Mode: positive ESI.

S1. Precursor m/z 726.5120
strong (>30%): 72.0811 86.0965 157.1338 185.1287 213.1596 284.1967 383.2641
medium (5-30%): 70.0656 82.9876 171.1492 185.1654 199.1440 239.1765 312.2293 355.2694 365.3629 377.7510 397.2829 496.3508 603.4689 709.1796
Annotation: C36H68N7O8+; most likely C36H67N7O8 as [M+H]+. No structure assigned. (p = 0.97). RT 243 s.
Annotated peaks: m/z 70.0656 C4H8N+ | m/z 72.0811 C4H10N+ | m/z 86.0965 C5H12N+ | m/z 157.1338 C8H17N2O+ | m/z 171.1492 C9H19N2O+ | m/z 185.1287 C9H17N2O2+ | m/z 185.1654 C10H21N2O+ | m/z 199.1440 C10H19N2O2+ | m/z 213.1596 C11H21N2O2+ | m/z 239.1765 C13H23N2O2+ | m/z 284.1967 C14H26N3O3+ | m/z 312.2293 C16H30N3O3+ | m/z 365.3629 C22H45N4+ | m/z 496.3508 C25H46N5O5+ | m/z 603.4689 C31H63N4O7+

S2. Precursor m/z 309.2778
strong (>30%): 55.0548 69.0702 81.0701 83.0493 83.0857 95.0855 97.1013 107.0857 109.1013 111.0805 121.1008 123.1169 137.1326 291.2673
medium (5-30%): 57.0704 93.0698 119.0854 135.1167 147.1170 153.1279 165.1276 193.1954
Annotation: Composition C20H37O2+; not identified further. (p = 1.00). RT 262 s.
Annotated peaks: m/z 55.0548 C4H7+ | m/z 57.0704 C4H9+ | m/z 69.0702 C5H9+ | m/z 81.0701 C6H9+ | m/z 83.0493 C5H7O+ | m/z 83.0857 C6H11+ | m/z 93.0698 C7H9+ | m/z 95.0855 C7H11+ | m/z 97.1013 C7H13+ | m/z 107.0857 C8H11+ | m/z 109.1013 C8H13+ | m/z 111.0805 C7H11O+ | m/z 119.0854 C9H11+ | m/z 121.1008 C9H13+ | m/z 123.1169 C9H15+ | m/z 135.1167 C10H15+ | m/z 137.1326 C10H17+ | m/z 147.1170 C11H15+ | m/z 153.1279 C10H17O+ | m/z 165.1276 C11H17O+ | m/z 193.1954 C14H25+ | m/z 291.2673 C20H35O+ (loss of H2O)

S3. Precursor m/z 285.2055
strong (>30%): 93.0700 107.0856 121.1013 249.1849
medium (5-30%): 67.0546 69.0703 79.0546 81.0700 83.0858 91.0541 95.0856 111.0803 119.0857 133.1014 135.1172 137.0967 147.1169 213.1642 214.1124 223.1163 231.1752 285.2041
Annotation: Composition C16H29O4+; not identified further. (p = 1.00). RT 266 s.
Annotated peaks: m/z 67.0546 C5H7+ | m/z 69.0703 C5H9+ | m/z 79.0546 C6H7+ | m/z 81.0700 C6H9+ | m/z 83.0858 C6H11+ | m/z 91.0541 C7H7+ | m/z 93.0700 C7H9+ | m/z 95.0856 C7H11+ | m/z 107.0856 C8H11+ | m/z 111.0803 C7H11O+ | m/z 119.0857 C9H11+ | m/z 121.1013 C9H13+ | m/z 133.1014 C10H13+ | m/z 135.1172 C10H15+ | m/z 137.0967 C9H13O+ | m/z 147.1169 C11H15+ | m/z 213.1642 C16H21+ (loss of H8O4) | m/z 231.1752 C16H23O+ (loss of 3 H2O) | m/z 249.1849 C16H25O2+ (loss of 2 H2O) | m/z 285.2041 precursor

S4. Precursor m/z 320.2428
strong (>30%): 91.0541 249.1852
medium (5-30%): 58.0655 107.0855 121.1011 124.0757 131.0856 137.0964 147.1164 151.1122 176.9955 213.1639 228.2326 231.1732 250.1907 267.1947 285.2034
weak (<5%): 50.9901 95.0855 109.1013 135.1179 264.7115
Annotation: Composition C16H34NO5+; not identified further. (p = 0.99). RT 267 s.
Annotated peaks: m/z 91.0541 C7H7+ | m/z 95.0855 C7H11+ | m/z 107.0855 C8H11+ | m/z 109.1013 C8H13+ | m/z 121.1011 C9H13+ | m/z 131.0856 C10H11+ | m/z 135.1179 C10H15+ | m/z 137.0964 C9H13O+ | m/z 147.1164 C11H15+ | m/z 151.1122 C10H15O+ | m/z 228.2326 C14H30NO+ (loss of C2H4O4) | m/z 249.1852 C16H25O2+ (loss of H9NO3) | m/z 267.1947 C16H27O3+ (loss of 2 H2O + NH3)

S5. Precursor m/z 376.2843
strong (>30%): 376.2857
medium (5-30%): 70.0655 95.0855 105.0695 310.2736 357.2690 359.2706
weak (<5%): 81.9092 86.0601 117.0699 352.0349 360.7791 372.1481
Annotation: Composition C23H38NO3+; not identified further. (p = 0.91). RT 285 s.
Annotated peaks: m/z 70.0655 C4H8N+ | m/z 86.0601 C4H8NO+ | m/z 95.0855 C7H11+ | m/z 105.0695 C8H9+ | m/z 117.0699 C9H9+ | m/z 310.2736 C19H36NO2+ (loss of C4H2O) | m/z 376.2857 precursor

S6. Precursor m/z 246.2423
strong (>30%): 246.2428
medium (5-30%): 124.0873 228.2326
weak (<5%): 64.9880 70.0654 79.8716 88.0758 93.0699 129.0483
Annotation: Composition C14H32NO2+; not identified further. (p = 0.99). RT 286 s.
Annotated peaks: m/z 93.0699 C7H9+ | m/z 228.2326 C14H30NO+ (loss of H2O) | m/z 246.2428 precursor

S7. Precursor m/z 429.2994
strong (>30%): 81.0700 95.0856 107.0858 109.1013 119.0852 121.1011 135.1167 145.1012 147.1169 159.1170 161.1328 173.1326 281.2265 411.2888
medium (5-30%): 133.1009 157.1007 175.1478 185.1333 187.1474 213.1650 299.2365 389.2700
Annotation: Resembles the [M+H-2H2O]+ spectrum of Muricholic acid (CC(CCC(=O)O)C1CCC2C3C(O)C(O)C4CC(O)CCC4(C)C3CCC12C, m/z 373.2737); the precursor differs by +C3H4O. (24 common, 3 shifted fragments) Ion formula C27H41O4+. The formula is firmer than the structure. RT 291 s.
Annotated peaks: m/z 81.0700 C6H9+ | m/z 95.0856 C7H11+ | m/z 107.0858 C8H11+ | m/z 109.1013 C8H13+ | m/z 119.0852 C9H11+ | m/z 121.1011 C9H13+ | m/z 133.1009 C10H13+ | m/z 135.1167 C10H15+ | m/z 145.1012 C11H13+ | m/z 147.1169 C11H15+ | m/z 157.1007 C12H13+ | m/z 159.1170 C12H15+ | m/z 161.1328 C12H17+ | m/z 173.1326 C13H17+ | m/z 175.1478 C13H19+ | m/z 185.1333 C14H17+ | m/z 187.1474 C14H19+ | m/z 411.2888 C27H39O3+ (loss of H2O)

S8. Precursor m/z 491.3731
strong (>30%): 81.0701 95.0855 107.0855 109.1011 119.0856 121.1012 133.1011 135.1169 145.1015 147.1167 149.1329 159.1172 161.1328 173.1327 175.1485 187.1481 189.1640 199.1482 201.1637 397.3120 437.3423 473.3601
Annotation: Composition C30H51O5+; not identified further. (p = 1.00). RT 299 s.
Annotated peaks: m/z 81.0701 C6H9+ | m/z 95.0855 C7H11+ | m/z 107.0855 C8H11+ | m/z 109.1011 C8H13+ | m/z 119.0856 C9H11+ | m/z 121.1012 C9H13+ | m/z 133.1011 C10H13+ | m/z 135.1169 C10H15+ | m/z 145.1015 C11H13+ | m/z 147.1167 C11H15+ | m/z 149.1329 C11H17+ | m/z 159.1172 C12H15+ | m/z 161.1328 C12H17+ | m/z 173.1327 C13H17+ | m/z 175.1485 C13H19+ | m/z 187.1481 C14H19+ | m/z 189.1640 C14H21+ | m/z 199.1482 C15H19+ | m/z 201.1637 C15H21+ | m/z 397.3120 C27H41O2+ (loss of C3H10O3) | m/z 437.3423 C30H45O2+ (loss of 3 H2O)

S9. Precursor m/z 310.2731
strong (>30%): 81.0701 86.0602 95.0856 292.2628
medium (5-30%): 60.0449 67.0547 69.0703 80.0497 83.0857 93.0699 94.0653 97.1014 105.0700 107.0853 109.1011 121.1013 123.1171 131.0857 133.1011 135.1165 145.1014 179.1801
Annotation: Composition C19H36NO2+; not identified further. (p = 1.00). RT 336 s.
Annotated peaks: m/z 60.0449 C2H6NO+ | m/z 67.0547 C5H7+ | m/z 69.0703 C5H9+ | m/z 80.0497 C5H6N+ | m/z 81.0701 C6H9+ | m/z 83.0857 C6H11+ | m/z 86.0602 C4H8NO+ | m/z 93.0699 C7H9+ | m/z 94.0653 C6H8N+ | m/z 95.0856 C7H11+ | m/z 97.1014 C7H13+ | m/z 105.0700 C8H9+ | m/z 107.0853 C8H11+ | m/z 109.1011 C8H13+ | m/z 121.1013 C9H13+ | m/z 123.1171 C9H15+ | m/z 131.0857 C10H11+ | m/z 133.1011 C10H13+ | m/z 135.1165 C10H15+ | m/z 145.1014 C11H13+ | m/z 179.1801 C13H23+ | m/z 292.2628 C19H34NO+ (loss of H2O)

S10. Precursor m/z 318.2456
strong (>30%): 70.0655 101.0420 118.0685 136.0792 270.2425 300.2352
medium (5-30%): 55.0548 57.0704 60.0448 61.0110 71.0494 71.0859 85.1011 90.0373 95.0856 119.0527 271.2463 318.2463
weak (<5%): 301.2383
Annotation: C17H36NO2S+; most likely C17H35NO2S as [M+H]+. No structure assigned. (p = 1.00). RT 378 s.
Annotated peaks: m/z 55.0548 C4H7+ | m/z 57.0704 C4H9+ | m/z 60.0448 C2H6NO+ | m/z 61.0110 C2H5S+ | m/z 70.0655 C4H8N+ | m/z 71.0494 C4H7O+ | m/z 71.0859 C5H11+ | m/z 85.1011 C6H13+ | m/z 90.0373 C3H8NS+ | m/z 95.0856 C7H11+ | m/z 101.0420 C5H9S+ | m/z 118.0685 C5H12NS+ | m/z 119.0527 C5H11OS+ | m/z 136.0792 C5H14NOS+ | m/z 270.2425 C16H32NO2+ (loss of CH4S) | m/z 300.2352 C17H34NOS+ (loss of H2O) | m/z 318.2463 precursor
Chance of each structure for C17H35NO2S [M+H]+: N-(1-hydroxy-4-methylsulfanylbutan-2-yl)dodecanamide, CCCCCCCCCCCC(=O)NC(CO)CCSC: 23% | something else: 77%

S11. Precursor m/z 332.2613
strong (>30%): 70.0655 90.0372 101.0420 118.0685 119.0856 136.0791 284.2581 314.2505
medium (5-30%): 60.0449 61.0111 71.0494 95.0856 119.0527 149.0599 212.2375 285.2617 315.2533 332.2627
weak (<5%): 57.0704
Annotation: C18H38NO2S+; most likely C18H37NO2S as [M+H]+. No structure assigned. (p = 0.98). RT 401 s.
Annotated peaks: m/z 57.0704 C4H9+ | m/z 60.0449 C2H6NO+ | m/z 61.0111 C2H5S+ | m/z 70.0655 C4H8N+ | m/z 71.0494 C4H7O+ | m/z 90.0372 C3H8NS+ | m/z 95.0856 C7H11+ | m/z 101.0420 C5H9S+ | m/z 118.0685 C5H12NS+ | m/z 119.0527 C5H11OS+ | m/z 119.0856 C9H11+ | m/z 136.0791 C5H14NOS+ | m/z 212.2375 C14H30N+ | m/z 284.2581 C17H34NO2+ (loss of CH4S) | m/z 314.2505 C18H36NOS+ (loss of H2O) | m/z 332.2627 precursor

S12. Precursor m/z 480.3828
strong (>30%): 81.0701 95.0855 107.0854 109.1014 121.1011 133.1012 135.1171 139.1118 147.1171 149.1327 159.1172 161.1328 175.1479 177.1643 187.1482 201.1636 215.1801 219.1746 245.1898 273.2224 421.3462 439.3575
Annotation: Best ion formula, uncertain: C32H50NO2+. (p = 0.50). RT 434 s.
Annotated peaks: m/z 81.0701 C6H9+ | m/z 95.0855 C7H11+ | m/z 107.0854 C8H11+ | m/z 109.1014 C8H13+ | m/z 121.1011 C9H13+ | m/z 133.1012 C10H13+ | m/z 135.1171 C10H15+ | m/z 139.1118 C9H15O+ | m/z 147.1171 C11H15+ | m/z 149.1327 C11H17+ | m/z 159.1172 C12H15+ | m/z 161.1328 C12H17+ | m/z 175.1479 C13H19+ | m/z 177.1643 C13H21+ | m/z 187.1482 C14H19+ | m/z 201.1636 C15H21+ | m/z 215.1801 C16H23+ | m/z 219.1746 C15H23O+ | m/z 245.1898 C17H25O+ | m/z 273.2224 C19H29O+ | m/z 421.3462 C30H45O+ (loss of C2H5NO) | m/z 439.3575 C30H47O2+ (loss of C2H3N)

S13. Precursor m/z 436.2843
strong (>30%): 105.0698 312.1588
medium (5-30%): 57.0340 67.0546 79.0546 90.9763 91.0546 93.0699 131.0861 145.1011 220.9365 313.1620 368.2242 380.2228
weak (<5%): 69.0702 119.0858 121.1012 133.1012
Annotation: C28H38NO3+; most likely C28H37NO3 as [M+H]+. No structure assigned. (p = 0.94). RT 437 s.
Annotated peaks: m/z 57.0340 C3H5O+ | m/z 67.0546 C5H7+ | m/z 69.0702 C5H9+ | m/z 79.0546 C6H7+ | m/z 91.0546 C7H7+ | m/z 93.0699 C7H9+ | m/z 105.0698 C8H9+ | m/z 119.0858 C9H11+ | m/z 121.1012 C9H13+ | m/z 131.0861 C10H11+ | m/z 133.1012 C10H13+ | m/z 145.1011 C11H13+ | m/z 312.1588 C19H22NO3+ | m/z 380.2228 C24H30NO3+ (loss of C4H8)
